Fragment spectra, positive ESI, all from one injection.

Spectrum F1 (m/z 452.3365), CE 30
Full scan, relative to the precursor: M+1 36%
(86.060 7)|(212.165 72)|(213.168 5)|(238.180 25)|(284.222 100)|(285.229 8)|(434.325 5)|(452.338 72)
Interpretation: Tentative composition C26H46NO5+. Estimated probability 0.69. tR 5.0 min.
Annotated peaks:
452.338 C26H46NO5+ (precursor)
434.325 C26H44NO4+ (H2O lost)
284.222 C16H30NO3+ (C10H16O2 lost)
238.180 C14H24NO2+
212.165 C12H22NO2+
86.060 C4H8NO+

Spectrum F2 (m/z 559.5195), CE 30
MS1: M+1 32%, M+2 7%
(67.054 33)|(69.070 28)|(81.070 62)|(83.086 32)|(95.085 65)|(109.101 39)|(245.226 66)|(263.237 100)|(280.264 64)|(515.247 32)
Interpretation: Ion formula C36H67N2O2+; adduct and structure open. Estimated probability 0.99. tR 5.0 min.
Annotated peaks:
280.264 C18H34NO+
263.237 C18H31O+
245.226 C18H29+
109.101 C8H13+
95.085 C7H11+
83.086 C6H11+
81.070 C6H9+
69.070 C5H9+
67.054 C5H7+

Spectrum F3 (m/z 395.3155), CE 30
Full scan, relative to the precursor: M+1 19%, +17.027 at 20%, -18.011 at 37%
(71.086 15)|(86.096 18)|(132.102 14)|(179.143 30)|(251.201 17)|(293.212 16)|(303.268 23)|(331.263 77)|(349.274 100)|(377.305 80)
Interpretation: The ion is best explained as C24H43O4+. tR 5.0 min.
Annotated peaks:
377.305 C24H41O3+ (H2O lost)
349.274 C22H37O3+ (C2H6O lost)
331.263 C22H35O2+ (C2H8O2 lost)
303.268 C21H35O+ (C3H8O3 lost)
293.212 C18H29O3+ (C6H14O lost)
251.201 C16H27O2+ (C8H16O2 lost)
179.143 C12H19O+
71.086 C5H11+

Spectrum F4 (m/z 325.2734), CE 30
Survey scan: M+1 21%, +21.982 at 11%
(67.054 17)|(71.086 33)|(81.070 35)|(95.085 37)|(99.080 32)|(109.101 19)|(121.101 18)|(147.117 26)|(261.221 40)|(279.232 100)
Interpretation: Ion formula C20H37O3+; adduct and structure open. Estimated probability 1.00. tR 5.0 min.
Annotated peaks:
279.232 C18H31O2+ (C2H6O lost)
261.221 C18H29O+ (C2H8O2 lost)
147.117 C11H15+ (C9H22O3 lost)
121.101 C9H13+
109.101 C8H13+
99.080 C6H11O+
95.085 C7H11+
81.070 C6H9+
71.086 C5H11+
67.054 C5H7+

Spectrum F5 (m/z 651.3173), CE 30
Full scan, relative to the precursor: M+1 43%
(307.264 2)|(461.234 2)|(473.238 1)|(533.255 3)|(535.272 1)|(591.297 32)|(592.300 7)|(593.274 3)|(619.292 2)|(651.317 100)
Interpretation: C38H43N4O6+; most likely C38H42N4O6 as [M+H]+. No structure assigned. Estimated probability 0.92. tR 5.0 min.
Ranked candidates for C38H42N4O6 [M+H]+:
C=CCOC(=O)CCC1C(C)C2=Cc3[nH]c(c(C=C)c3C)C=c3[nH]c(c(CC)c3=CO)C=c3[nH]c4c(c3C)C(=O)C(C(=O)OC)C=4C1N2, p=0.09
C=CCOC(=O)CCC1C2=C3c4[nH]c(c(C)c4C4(O)OC34C(=O)OC)C=c3[nH]c(c(C)c3CC)=Cc3[nH]c(c(C)c3C=C)C=C(N2)C1C, p=0.04
something else, p=0.87
Annotated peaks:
651.317 C38H43N4O6+ (precursor)
619.292 C37H39N4O5+ (CH4O lost)
593.274 C35H37N4O5+ (C3H6O lost)
591.297 C36H39N4O4+ (C2H4O2 lost)
533.255 C33H33N4O3+ (C5H10O3 lost)

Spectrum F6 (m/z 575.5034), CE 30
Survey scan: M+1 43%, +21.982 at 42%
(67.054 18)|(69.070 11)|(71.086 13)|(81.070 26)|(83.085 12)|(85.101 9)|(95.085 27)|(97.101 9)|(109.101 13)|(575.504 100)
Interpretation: Ion formula C37H67O4+; adduct and structure open. Estimated probability 1.00. tR 5.0 min.
Annotated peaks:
575.504 C37H67O4+ (precursor)
109.101 C8H13+
97.101 C7H13+
95.085 C7H11+
85.101 C6H13+
83.085 C6H11+
81.070 C6H9+
71.086 C5H11+
69.070 C5H9+
67.054 C5H7+

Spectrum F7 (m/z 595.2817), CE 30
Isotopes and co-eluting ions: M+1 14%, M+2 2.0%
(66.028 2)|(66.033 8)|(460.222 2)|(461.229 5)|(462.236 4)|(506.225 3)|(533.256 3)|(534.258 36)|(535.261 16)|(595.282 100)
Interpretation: Not annotated. tR 5.0 min.

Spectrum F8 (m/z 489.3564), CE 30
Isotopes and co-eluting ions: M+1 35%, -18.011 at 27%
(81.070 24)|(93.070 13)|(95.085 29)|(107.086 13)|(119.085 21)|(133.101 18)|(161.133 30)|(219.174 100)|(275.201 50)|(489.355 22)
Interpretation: Level 4: C30H49O5+. tR 5.0 min.
Annotated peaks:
489.355 C30H49O5+ (precursor)
275.201 C18H27O2+
219.174 C15H23O+
161.133 C12H17+
133.101 C10H13+
119.085 C9H11+
107.086 C8H11+
95.085 C7H11+
93.070 C7H9+
81.070 C6H9+

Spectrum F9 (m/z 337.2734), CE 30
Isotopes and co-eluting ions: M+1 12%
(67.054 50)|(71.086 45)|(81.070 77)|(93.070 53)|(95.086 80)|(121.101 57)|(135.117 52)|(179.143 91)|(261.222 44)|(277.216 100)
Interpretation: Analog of FA 18:3;O; mass difference +42.0470, +C3H6. Likely C21H36O3, observed as [M+H]+. Probably C3H6 more (longer chain); the site is not known. Treat the relationship as a lead only. tR 5.0 min.
Annotated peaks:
277.216 C18H29O2+ (C3H8O lost)
179.143 C12H19O+ (C9H18O2 lost)
135.117 C10H15+
121.101 C9H13+
95.086 C7H11+
93.070 C7H9+
81.070 C6H9+
71.086 C5H11+
67.054 C5H7+

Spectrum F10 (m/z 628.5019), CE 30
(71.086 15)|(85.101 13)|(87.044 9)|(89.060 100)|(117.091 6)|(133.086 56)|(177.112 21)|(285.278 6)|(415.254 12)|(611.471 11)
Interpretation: C32H70NO10+; most likely C32H66O10 as [M+NH4]+. No structure assigned. Estimated probability 0.95. tR 5.0 min.
Ranked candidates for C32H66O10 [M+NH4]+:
CCCCCCCCCCCCCCOCCOCCOCCOCCOCCOCCOCCOCCOCCO, p=0.50
something else, p=0.50
Annotated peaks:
611.471 C32H67O10+ (NH3 lost)
415.254 C18H39O10+
285.278 C18H37O2+
177.112 C8H17O4+
133.086 C6H13O3+
117.091 C6H13O2+
89.060 C4H9O2+
87.044 C4H7O2+
85.101 C6H13+
71.086 C5H11+

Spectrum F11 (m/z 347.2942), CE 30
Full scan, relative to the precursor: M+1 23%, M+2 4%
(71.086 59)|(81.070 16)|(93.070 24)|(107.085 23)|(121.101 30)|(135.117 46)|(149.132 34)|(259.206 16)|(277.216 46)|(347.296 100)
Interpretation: Ion formula C23H39O2+; adduct and structure open. Estimated probability 0.98. tR 5.1 min.
Annotated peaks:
347.296 C23H39O2+ (precursor)
277.216 C18H29O2+ (C5H10 lost)
259.206 C18H27O+ (C5H12O lost)
149.132 C11H17+ (C12H22O2 lost)
135.117 C10H15+
121.101 C9H13+
107.085 C8H11+
93.070 C7H9+
81.070 C6H9+
71.086 C5H11+

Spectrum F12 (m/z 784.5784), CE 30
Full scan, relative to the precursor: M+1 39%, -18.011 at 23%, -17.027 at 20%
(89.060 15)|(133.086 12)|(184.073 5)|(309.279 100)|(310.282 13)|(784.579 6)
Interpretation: C40H82NO13+; most likely C40H78O13 as [M+NH4]+. No structure assigned. Estimated probability 0.98. tR 5.1 min.
Ranked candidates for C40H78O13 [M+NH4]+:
CCCCCCCCC=CCCCCCCCC(=O)OCCOCCOCCOCCOCCOCCOCCOCCOCCOCCOCCO (in silico), p=0.20
something else, p=0.80
Annotated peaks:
784.579 C40H82NO13+ (precursor)
309.279 C20H37O2+
133.086 C6H13O3+
89.060 C4H9O2+

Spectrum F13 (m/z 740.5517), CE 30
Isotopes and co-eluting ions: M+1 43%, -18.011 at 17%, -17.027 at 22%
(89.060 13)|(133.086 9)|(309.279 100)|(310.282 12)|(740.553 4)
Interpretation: C38H78NO12+; most likely C38H74O12 as [M+NH4]+. No structure assigned. Estimated probability 1.00. tR 5.1 min.
Ranked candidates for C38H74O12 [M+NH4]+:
CCCCCCCCC=CCCCCCCCC(=O)OCCOCCOCCOCCOCCOCCOCCOCCOCCOCCO (in silico), p=0.22
something else, p=0.78
Annotated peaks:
740.553 C38H78NO12+ (precursor)
309.279 C20H37O2+
133.086 C6H13O3+
89.060 C4H9O2+

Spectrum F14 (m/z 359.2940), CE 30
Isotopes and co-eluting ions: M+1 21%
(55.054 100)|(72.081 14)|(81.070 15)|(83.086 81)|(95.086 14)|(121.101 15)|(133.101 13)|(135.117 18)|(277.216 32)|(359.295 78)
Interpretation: Ion formula C24H39O2+; adduct and structure open. Estimated probability 0.99. tR 5.1 min.
Annotated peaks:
359.295 C24H39O2+ (precursor)
277.216 C18H29O2+ (C6H10 lost)
135.117 C10H15+
133.101 C10H13+
121.101 C9H13+
95.086 C7H11+
83.086 C6H11+
81.070 C6H9+
55.054 C4H7+

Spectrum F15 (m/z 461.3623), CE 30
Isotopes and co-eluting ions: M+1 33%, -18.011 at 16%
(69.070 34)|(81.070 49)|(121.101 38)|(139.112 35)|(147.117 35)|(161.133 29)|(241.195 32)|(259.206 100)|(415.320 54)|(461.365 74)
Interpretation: Tentative composition C29H49O4+. Estimated probability 0.87. tR 5.1 min.
Annotated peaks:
461.365 C29H49O4+ (precursor)
415.320 C27H43O3+ (C2H6O lost)
259.206 C18H27O+
241.195 C18H25+
161.133 C12H17+
147.117 C11H15+
139.112 C9H15O+
121.101 C9H13+
81.070 C6H9+
69.070 C5H9+

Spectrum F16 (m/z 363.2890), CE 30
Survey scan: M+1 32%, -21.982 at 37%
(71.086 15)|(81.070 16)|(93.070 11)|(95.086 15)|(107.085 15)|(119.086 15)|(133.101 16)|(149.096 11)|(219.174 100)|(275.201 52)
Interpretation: Formula C23H38O3 ([M+H]+), rings plus double bonds: 5. No structure assigned. tR 5.1 min.
Annotated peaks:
275.201 C18H27O2+ (C5H12O lost)
219.174 C15H23O+ (C8H16O2 lost)
149.096 C10H13O+
133.101 C10H13+
119.086 C9H11+
107.085 C8H11+
95.086 C7H11+
93.070 C7H9+
81.070 C6H9+
71.086 C5H11+

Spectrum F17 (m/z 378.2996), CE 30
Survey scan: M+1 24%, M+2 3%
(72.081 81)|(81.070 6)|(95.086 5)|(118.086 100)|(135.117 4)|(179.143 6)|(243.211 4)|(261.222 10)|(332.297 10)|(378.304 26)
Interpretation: Ion formula C23H40NO3+; adduct and structure open. Estimated probability 1.00. tR 5.1 min.
Annotated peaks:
378.304 C23H40NO3+ (precursor)
261.222 C18H29O+ (C5H11NO2 lost)
243.211 C18H27+ (C5H13NO3 lost)
179.143 C12H19O+ (C11H21NO2 lost)
135.117 C10H15+
118.086 C5H12NO2+
95.086 C7H11+
81.070 C6H9+
72.081 C4H10N+

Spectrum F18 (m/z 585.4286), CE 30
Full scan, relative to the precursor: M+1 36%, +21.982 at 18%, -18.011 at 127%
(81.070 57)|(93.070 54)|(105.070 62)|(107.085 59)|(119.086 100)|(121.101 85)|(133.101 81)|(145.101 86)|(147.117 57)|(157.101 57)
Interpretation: Formula C40H56O3, ion [M+H]+. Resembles Antheraxanthin (CC(C=CC=C(C)C=CC1=C(C)CC(O)CC1(C)C)=CC=CC=C(C)C=CC=C(C)C=CC12OC1(C)CC(O)CC2(C)C) but not peak for peak; possibly an isomer. tR 5.1 min.
Annotated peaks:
157.101 C12H13+
147.117 C11H15+
145.101 C11H13+
133.101 C10H13+
121.101 C9H13+
119.086 C9H11+
107.085 C8H11+
105.070 C8H9+
93.070 C7H9+

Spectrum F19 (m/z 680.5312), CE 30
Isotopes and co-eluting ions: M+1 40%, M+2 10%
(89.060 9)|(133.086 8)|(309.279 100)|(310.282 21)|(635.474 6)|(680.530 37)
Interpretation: C36H74NO10+; most likely C36H70O10 as [M+NH4]+. No structure assigned. Estimated probability 0.98. tR 5.2 min.
Ranked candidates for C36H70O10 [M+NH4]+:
CCCCCCCCC=CCCCCCCCC(=O)OCCOCCOCCOCCOCCOCCOCCOCCOCC (in silico), p=0.20
something else, p=0.80
Annotated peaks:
680.530 C36H74NO10+ (precursor)
635.474 C34H67O10+ (C2H7N lost)
309.279 C20H37O2+

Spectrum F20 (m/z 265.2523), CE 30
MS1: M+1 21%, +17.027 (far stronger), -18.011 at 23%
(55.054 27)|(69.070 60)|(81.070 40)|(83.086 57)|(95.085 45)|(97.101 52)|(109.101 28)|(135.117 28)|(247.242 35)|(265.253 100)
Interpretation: Ion formula C18H33O+; adduct and structure open. Estimated probability 1.00. tR 5.2 min.
Annotated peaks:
265.253 C18H33O+ (precursor)
247.242 C18H31+ (H2O lost)
135.117 C10H15+ (C8H18O lost)
109.101 C8H13+ (C10H20O lost)
97.101 C7H13+ (C11H20O lost)
95.085 C7H11+ (C11H22O lost)
83.086 C6H11+ (C12H22O lost)
81.070 C6H9+ (C12H24O lost)
69.070 C5H9+ (C13H24O lost)
55.054 C4H7+

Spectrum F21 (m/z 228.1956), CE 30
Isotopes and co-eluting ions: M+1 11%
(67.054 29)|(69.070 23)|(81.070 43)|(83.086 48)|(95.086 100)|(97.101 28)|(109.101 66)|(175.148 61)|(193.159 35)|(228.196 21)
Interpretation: Ion formula C13H26NO2+; adduct and structure open. Estimated probability 1.00. tR 5.2 min.
Annotated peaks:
228.196 C13H26NO2+ (precursor)
193.159 C13H21O+ (H2O + NH3 lost)
175.148 C13H19+ (2 H2O + NH3 lost)
109.101 C8H13+ (C5H13NO2 lost)
97.101 C7H13+ (C6H13NO2 lost)
95.086 C7H11+ (C6H15NO2 lost)
83.086 C6H11+ (C7H15NO2 lost)
81.070 C6H9+ (C7H17NO2 lost)
69.070 C5H9+ (C8H17NO2 lost)
67.054 C5H7+ (C8H19NO2 lost)

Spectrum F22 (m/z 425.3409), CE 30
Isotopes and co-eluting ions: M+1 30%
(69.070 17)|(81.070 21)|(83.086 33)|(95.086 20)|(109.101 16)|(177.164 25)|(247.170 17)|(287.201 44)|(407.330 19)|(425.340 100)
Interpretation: Ion formula C29H45O2+; adduct and structure open. Estimated probability 0.99. tR 5.2 min.
Annotated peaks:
425.340 C29H45O2+ (precursor)
407.330 C29H43O+ (H2O lost)
287.201 C19H27O2+ (C10H18 lost)
247.170 C16H23O2+ (C13H22 lost)
177.164 C13H21+
109.101 C8H13+
95.086 C7H11+
83.086 C6H11+
81.070 C6H9+
69.070 C5H9+

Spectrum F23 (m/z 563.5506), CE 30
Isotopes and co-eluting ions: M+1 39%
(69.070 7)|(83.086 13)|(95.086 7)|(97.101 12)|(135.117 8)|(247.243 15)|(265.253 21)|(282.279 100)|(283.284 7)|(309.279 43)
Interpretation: Ion formula C36H71N2O2+; adduct and structure open. Estimated probability 0.91. tR 5.2 min.
Annotated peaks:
309.279 C20H37O2+
282.279 C18H36NO+
265.253 C18H33O+
247.243 C18H31+
135.117 C10H15+
97.101 C7H13+
95.086 C7H11+
83.086 C6H11+
69.070 C5H9+

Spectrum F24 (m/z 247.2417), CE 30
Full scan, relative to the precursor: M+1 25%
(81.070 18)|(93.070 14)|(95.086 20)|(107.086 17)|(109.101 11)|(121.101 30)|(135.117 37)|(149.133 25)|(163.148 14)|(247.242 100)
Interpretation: Ion formula C18H31+; adduct and structure open. Estimated probability 1.00. tR 5.2 min.
Annotated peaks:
247.242 C18H31+ (precursor)
163.148 C12H19+ (C6H12 lost)
149.133 C11H17+ (C7H14 lost)
135.117 C10H15+ (C8H16 lost)
121.101 C9H13+ (C9H18 lost)
109.101 C8H13+ (C10H18 lost)
107.086 C8H11+ (C10H20 lost)
95.086 C7H11+ (C11H20 lost)
93.070 C7H9+ (C11H22 lost)
81.070 C6H9+ (C12H22 lost)

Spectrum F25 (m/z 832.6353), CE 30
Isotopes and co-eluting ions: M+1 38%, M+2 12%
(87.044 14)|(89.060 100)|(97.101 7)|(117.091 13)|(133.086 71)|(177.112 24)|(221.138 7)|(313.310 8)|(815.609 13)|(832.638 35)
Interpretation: C42H90NO14+; most likely C42H86O14 as [M+NH4]+. No structure assigned. Estimated probability 0.94. tR 5.2 min.
Ranked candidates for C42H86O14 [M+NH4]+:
CCCCCCCCCCCCCCCCOCCOCCOCCOCCOCCOCCOCCOCCOCCOCCOCCOCCOCCO, p=0.30
something else, p=0.70
Annotated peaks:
832.638 C42H90NO14+ (precursor)
815.609 C42H87O14+ (NH3 lost)
313.310 C20H41O2+
221.138 C10H21O5+
177.112 C8H17O4+
133.086 C6H13O3+
117.091 C6H13O2+
97.101 C7H13+
89.060 C4H9O2+
87.044 C4H7O2+

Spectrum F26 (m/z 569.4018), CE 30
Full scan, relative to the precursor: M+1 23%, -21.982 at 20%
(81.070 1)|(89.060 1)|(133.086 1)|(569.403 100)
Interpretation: C30H58NaO8+; most likely C30H58O8 as [M+Na]+. No structure assigned. Another ion of the same compound would help confirm this. Estimated probability 0.92. tR 5.2 min.
Annotated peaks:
569.403 C30H58NaO8+ (precursor)
81.070 C6H9+

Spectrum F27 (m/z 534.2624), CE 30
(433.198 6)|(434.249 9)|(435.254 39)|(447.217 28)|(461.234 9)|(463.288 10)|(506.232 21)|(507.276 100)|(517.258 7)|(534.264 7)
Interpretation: Unknown. tR 5.2 min.

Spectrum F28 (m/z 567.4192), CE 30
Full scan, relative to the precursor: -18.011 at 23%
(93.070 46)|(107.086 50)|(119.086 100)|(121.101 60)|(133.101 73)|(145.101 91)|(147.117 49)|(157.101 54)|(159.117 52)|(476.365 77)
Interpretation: [M+H]+ of C40H54O2. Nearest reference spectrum Diatoxanthin, CC(C#CC1=C(C)CC(O)CC1(C)C)=CC=CC(C)=CC=CC=C(C)C=CC=C(C)C=CC1=C(C)CC(O)CC1(C)C; the fit is partial, so an isomer is as likely. tR 5.3 min.
Annotated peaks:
159.117 C12H15+
157.101 C12H13+
147.117 C11H15+
145.101 C11H13+
133.101 C10H13+
121.101 C9H13+
119.086 C9H11+
107.086 C8H11+

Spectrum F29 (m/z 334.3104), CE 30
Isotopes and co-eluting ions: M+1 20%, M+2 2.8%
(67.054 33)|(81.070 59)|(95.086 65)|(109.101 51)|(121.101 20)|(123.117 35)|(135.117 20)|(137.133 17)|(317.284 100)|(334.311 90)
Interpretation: Ion formula C22H40NO+; adduct and structure open. Estimated probability 1.00. tR 5.3 min.
Annotated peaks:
334.311 C22H40NO+ (precursor)
317.284 C22H37O+ (NH3 lost)
137.133 C10H17+ (C12H23NO lost)
135.117 C10H15+ (C12H25NO lost)
123.117 C9H15+
121.101 C9H13+
109.101 C8H13+
95.086 C7H11+
81.070 C6H9+
67.054 C5H7+

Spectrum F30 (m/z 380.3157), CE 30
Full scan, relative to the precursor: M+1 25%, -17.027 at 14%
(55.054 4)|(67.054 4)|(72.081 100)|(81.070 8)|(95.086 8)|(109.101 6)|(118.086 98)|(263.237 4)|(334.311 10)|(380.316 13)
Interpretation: C23H42NO3+; most likely C23H41NO3 as [M+H]+. No structure assigned. Estimated probability 0.97. tR 5.3 min.
Annotated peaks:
380.316 C23H42NO3+ (precursor)
334.311 C22H40NO+ (CH2O2 lost)
263.237 C18H31O+ (C5H11NO2 lost)
118.086 C5H12NO2+
109.101 C8H13+
95.086 C7H11+
81.070 C6H9+
72.081 C4H10N+
67.054 C5H7+
55.054 C4H7+

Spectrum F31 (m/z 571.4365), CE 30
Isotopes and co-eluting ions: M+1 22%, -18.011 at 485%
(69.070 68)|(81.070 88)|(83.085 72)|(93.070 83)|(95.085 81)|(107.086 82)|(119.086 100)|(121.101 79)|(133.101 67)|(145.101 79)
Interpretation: Ion C36H59O5+; neutral C36H58O5, RDBE 8; structure open. tR 5.3 min.
Annotated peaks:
145.101 C11H13+
133.101 C10H13+
121.101 C9H13+
119.086 C9H11+
107.086 C8H11+
95.085 C7H11+
93.070 C7H9+
83.085 C6H11+
81.070 C6H9+
69.070 C5H9+

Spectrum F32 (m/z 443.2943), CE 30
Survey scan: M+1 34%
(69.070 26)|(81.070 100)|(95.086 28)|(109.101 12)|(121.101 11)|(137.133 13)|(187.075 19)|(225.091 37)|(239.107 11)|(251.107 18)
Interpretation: Ion formula C31H39O2+; adduct and structure open. Estimated probability 0.95. tR 5.3 min.
Annotated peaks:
251.107 C17H15O2+ (C14H24 lost)
239.107 C16H15O2+
225.091 C15H13O2+
187.075 C12H11O2+
137.133 C10H17+
121.101 C9H13+
109.101 C8H13+
95.086 C7H11+
81.070 C6H9+
69.070 C5H9+

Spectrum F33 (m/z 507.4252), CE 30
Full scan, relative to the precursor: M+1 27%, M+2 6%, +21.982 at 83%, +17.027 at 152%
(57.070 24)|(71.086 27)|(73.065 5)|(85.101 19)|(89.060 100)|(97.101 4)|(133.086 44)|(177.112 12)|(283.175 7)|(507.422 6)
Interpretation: Ion formula C28H59O7+; adduct and structure open. Class: Organooxygen compounds. Estimated probability 0.96. tR 5.3 min.
Annotated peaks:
507.422 C28H59O7+ (precursor)
283.175 C12H27O7+
97.101 C7H13+
85.101 C6H13+
73.065 C4H9O+
71.086 C5H11+
57.070 C4H9+

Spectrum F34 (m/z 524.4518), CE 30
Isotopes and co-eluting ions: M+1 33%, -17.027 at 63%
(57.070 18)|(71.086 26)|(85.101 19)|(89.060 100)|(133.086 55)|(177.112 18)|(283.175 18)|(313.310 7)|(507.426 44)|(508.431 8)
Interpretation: C28H62NO7+; most likely C28H58O7 as [M+NH4]+. No structure assigned. Class: Organooxygen compounds. Estimated probability 0.99. tR 5.3 min.
Ranked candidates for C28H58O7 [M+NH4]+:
CCCCCCCCCCCCCCCCOCCOCCOCCOCCOCCOCCO, p=0.49
something else, p=0.51
Annotated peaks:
507.426 C28H59O7+ (NH3 lost)
283.175 C12H27O7+
85.101 C6H13+
71.086 C5H11+
57.070 C4H9+

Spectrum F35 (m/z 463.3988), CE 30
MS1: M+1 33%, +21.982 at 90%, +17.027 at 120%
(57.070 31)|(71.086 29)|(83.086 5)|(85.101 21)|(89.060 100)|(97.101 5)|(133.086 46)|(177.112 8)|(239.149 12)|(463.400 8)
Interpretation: C26H55O6+; most likely C26H54O6 as [M+H]+. No structure assigned. Estimated probability 0.95. tR 5.3 min.
Ranked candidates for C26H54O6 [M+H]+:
2-[2-[2-[2-(2-hexadecoxyethoxy)ethoxy]ethoxy]ethoxy]ethanol, CCCCCCCCCCCCCCCCOCCOCCOCCOCCOCCO, p=0.49
something else, p=0.51
Annotated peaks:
463.400 C26H55O6+ (precursor)
239.149 C10H23O6+
97.101 C7H13+
85.101 C6H13+
83.086 C6H11+
71.086 C5H11+
57.070 C4H9+

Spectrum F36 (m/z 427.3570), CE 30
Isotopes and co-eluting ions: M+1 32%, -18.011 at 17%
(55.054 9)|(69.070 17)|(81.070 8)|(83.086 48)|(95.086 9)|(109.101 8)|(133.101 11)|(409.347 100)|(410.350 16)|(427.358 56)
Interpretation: C29H47O2+; most likely C29H46O2 as [M+H]+. No structure assigned. Estimated probability 0.89. tR 5.3 min.
Ranked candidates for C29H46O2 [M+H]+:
7-Oxostigmasterol, CCC(C=CC(C)C1CCC2C3C(=O)C=C4CC(O)CCC4(C)C3CCC12C)C(C)C, p=0.16
6-Hydroxystigmasta-4,22-dien-3-one, CCC(C=CC(C)C1CCC2C3CC(O)C4=CC(=O)CCC4(C)C3CCC12C)C(C)C, p=0.13
CCC(C=CC(C)C1CCC2C3CC(=O)C4CC5OC5CC4(C)C3CCC12C)C(C)C, p=0.10
something else, p=0.61
Annotated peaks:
427.358 C29H47O2+ (precursor)
409.347 C29H45O+ (H2O lost)
133.101 C10H13+
109.101 C8H13+
95.086 C7H11+
83.086 C6H11+
81.070 C6H9+
69.070 C5H9+
55.054 C4H7+

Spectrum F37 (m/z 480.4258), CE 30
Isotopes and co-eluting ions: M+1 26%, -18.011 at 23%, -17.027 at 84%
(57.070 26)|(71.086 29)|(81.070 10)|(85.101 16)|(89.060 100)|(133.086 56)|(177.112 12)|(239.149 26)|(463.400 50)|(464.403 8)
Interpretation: C26H58NO6+; most likely C26H54O6 as [M+NH4]+. No structure assigned. Estimated probability 0.97. tR 5.4 min.
Ranked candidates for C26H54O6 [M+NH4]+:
2-[2-[2-[2-(2-hexadecoxyethoxy)ethoxy]ethoxy]ethoxy]ethanol, CCCCCCCCCCCCCCCCOCCOCCOCCOCCOCCO, p=0.48
something else, p=0.52
Annotated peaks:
463.400 C26H55O6+ (NH3 lost)
239.149 C10H23O6+
85.101 C6H13+
81.070 C6H9+
71.086 C5H11+
57.070 C4H9+

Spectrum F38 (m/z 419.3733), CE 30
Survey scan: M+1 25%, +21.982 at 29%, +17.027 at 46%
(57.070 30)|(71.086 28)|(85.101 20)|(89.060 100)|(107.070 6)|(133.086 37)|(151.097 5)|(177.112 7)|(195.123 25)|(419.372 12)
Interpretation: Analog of 3,6,9,12-Tetraoxatetracosan-1-ol (CCCCCCCCCCCCOCCOCCOCCOCCO); mass difference +56.0626, +C4H8. That gives C24H50O5 ([M+H]+). Suggests C4H8 more (longer chain). Treat the relationship as a lead only. tR 5.4 min.
Annotated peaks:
419.372 C24H51O5+ (precursor)
195.123 C8H19O5+
151.097 C6H15O4+
107.070 C4H11O3+
85.101 C6H13+
71.086 C5H11+
57.070 C4H9+

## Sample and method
Organism or sample type: Medicago sativa (alfalfa silage)
Mass spectrometer: Thermo Orbitrap Exploris 120
Sample metadata: method: positive mode; treatment: no inoculation (water spray control); material: alfalfa silage; sample source: CK Silage; chromatography: Reversed phase; Phenomenex Kinetex HILIC (50 x 2.1 mm, 2.6 μm); factor: No inoculation
Study: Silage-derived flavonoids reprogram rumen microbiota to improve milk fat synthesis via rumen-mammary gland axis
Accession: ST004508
